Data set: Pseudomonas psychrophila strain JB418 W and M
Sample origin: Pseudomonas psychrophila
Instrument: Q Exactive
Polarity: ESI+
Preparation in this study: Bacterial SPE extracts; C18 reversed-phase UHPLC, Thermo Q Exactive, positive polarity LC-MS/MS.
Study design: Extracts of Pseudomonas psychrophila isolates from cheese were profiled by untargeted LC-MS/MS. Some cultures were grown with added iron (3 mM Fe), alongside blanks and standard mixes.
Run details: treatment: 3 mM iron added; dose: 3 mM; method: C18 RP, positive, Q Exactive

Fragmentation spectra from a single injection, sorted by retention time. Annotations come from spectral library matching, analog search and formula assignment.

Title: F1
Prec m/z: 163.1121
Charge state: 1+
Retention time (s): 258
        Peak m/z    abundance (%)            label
         91.0542                3
         93.0700                4 C7H9+ (loss of C4H6O)
        105.0336              100 C7H5O+ (loss of C4H10)
        105.0700                5 C8H9+ (loss of C3H6O)
        106.0370                5
        107.0855               10 C8H11+ (loss of C3H4O)
        117.0699                3
        119.0856               10 C9H11+ (loss of C2H4O)
        121.1012                5 C9H13+ (loss of C2H2O)
        130.0778                3
        135.0804                3
        135.1168               22 C10H15+ (loss of CO)
        145.1013                8 C11H13+ (loss of H2O)
        148.0880                2
        161.0961                5
        163.1119               69 C11H15O+ (precursor)
END
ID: Ion formula C11H15O+; adduct and structure open.

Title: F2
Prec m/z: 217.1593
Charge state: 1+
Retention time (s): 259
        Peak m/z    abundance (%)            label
         58.0654                5
         59.0001                5
        107.0858               18         C8H11+
        119.0862               14 C9H11+ (loss of C6H10O)
        133.1019               17 C10H13+ (loss of C5H8O)
        142.1226                8
        147.0800               35 C10H11O+ (loss of C5H10)
        147.1170               53 C11H15+ (loss of C4H6O)
        157.1016               10 C12H13+ (loss of C3H8O)
        159.1167               14 C12H15+ (loss of C3H6O)
        161.1333                8 C12H17+ (loss of C3H4O)
        173.1318                9 C13H17+ (loss of C2H4O)
        175.1121               79 C12H15O+ (loss of C3H6)
        188.1205                8
        189.1278               32 C13H17O+ (loss of C2H4)
        189.1644               17 C14H21+ (loss of CO)
        199.1484               14 C15H19+ (loss of H2O)
        217.1591              100 C15H21O+ (precursor)
END
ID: Ion formula C15H21O+; adduct and structure open.

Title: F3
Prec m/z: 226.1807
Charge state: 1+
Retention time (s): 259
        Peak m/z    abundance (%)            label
         55.0548               15          C4H7+
         57.0704               14          C4H9+
         67.0547               13          C5H7+
         69.0703               15          C5H9+
         71.0858                7         C5H11+
         79.0545                9          C6H7+
         81.0702               39          C6H9+
         83.0858               39         C6H11+
         85.0649                5         C5H9O+
         86.0603                5
         93.0701               17          C7H9+
         95.0857               37         C7H11+
         97.0648                8         C6H9O+
         97.1014               24         C7H13+
        100.0758                9       C5H10NO+
        107.0857               28         C8H11+
        109.1012                8         C8H13+
        110.0964                6        C7H12N+
        111.0804                9        C7H11O+
        114.0914                9       C6H12NO+
        121.1011               22         C9H13+
        123.1166                6         C9H15+
        124.1123               13        C8H14N+
        125.0963                6        C8H13O+
        131.0856                5
        135.1166                7 C10H15+ (loss of C3H9NO2)
        138.1279                9 C9H16N+ (loss of C4H8O2)
        163.1483               44 C12H19+ (loss of CH5NO2)
        173.1320               13
        180.1748               98 C12H22N+ (loss of CH2O2)
        181.1588               18 C12H21O+ (loss of CH3NO)
        181.1781                6
        190.1586                5
        198.1849               12
        208.1698               10
        226.1805              100 C13H24NO2+ (precursor)
END
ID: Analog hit: FA 13:1;O2 | [M+H-H2O]+ | delta -0.9840 | +HN -O. That gives C13H24NO2+. Most simply O replaced by NH (such as acid to amide), position undetermined. The link is tentative.

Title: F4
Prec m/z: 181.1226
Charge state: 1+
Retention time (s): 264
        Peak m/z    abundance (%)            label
         55.0546                1          C4H7+
         57.0703                1          C4H9+
         59.0496                1         C3H7O+
         67.0545                1          C5H7+
         69.0701                1          C5H9+
         79.0545                1          C6H7+
         81.0701                3          C6H9+
         83.0853                1 C6H11+ (loss of C5H6O2)
         91.0541                1 C7H7+ (loss of C4H10O2)
         93.0701                4 C7H9+ (loss of C4H8O2)
         95.0857                7 C7H11+ (loss of C4H6O2)
         97.0648                1 C6H9O+ (loss of C5H8O)
        107.0857               11 C8H11+ (loss of C3H6O2)
        109.0641                1
        109.1013                1 C8H13+ (loss of C3H4O2)
        111.0444                1 C6H7O2+ (loss of C5H10)
        111.0802                1
        119.0855                1 C9H11+ (loss of C2H6O2)
        121.0645                1 C8H9O+ (loss of C3H8O)
        121.1014                7 C9H13+ (loss of C2H4O2)
        123.0806                4 C8H11O+ (loss of C3H6O)
        125.0600                1 C7H9O2+ (loss of C4H8)
        125.0705                1
        135.0807                1
        135.1169               26 C10H15+ (loss of CH2O2)
        136.1202                1
        137.1326                1 C10H17+ (loss of CO2)
        139.0754                4 C8H11O2+ (loss of C3H6)
        145.1013                5 C11H13+ (loss of 2 H2O)
        153.1271                2 C10H17O+ (loss of CO)
        163.1120               21 C11H15O+ (loss of H2O)
        164.1156                1
        181.1223              100 C11H17O2+ (precursor)
END
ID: [M+H]+, C11H16O2, CC1(C)CCCC2(C)OC(=O)C=C12, Dihydroactinidiolide [level 2]

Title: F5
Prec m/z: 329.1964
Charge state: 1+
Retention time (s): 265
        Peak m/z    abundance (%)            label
         57.0705                6          C4H9+
         57.8907                2
         86.9120                3
         95.0856                5         C7H11+
        101.9629                3
        109.1014               15         C8H13+
        137.0955                3
        139.0757               11       C8H11O2+
        149.1328                6        C11H17+
        151.1482               11        C11H19+
        167.1431                6       C11H19O+
        195.1381              100      C12H19O2+
        196.1406                4
        255.1582                7
        256.8185                3
        269.1704                3
        280.0658                3
        311.1856               10 C17H27O5+ (loss of H2O)
        329.1968                5 C17H29O6+ (precursor)
END
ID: Likely formula C17H28O6 ([M+H]+, ion C17H29O6+).
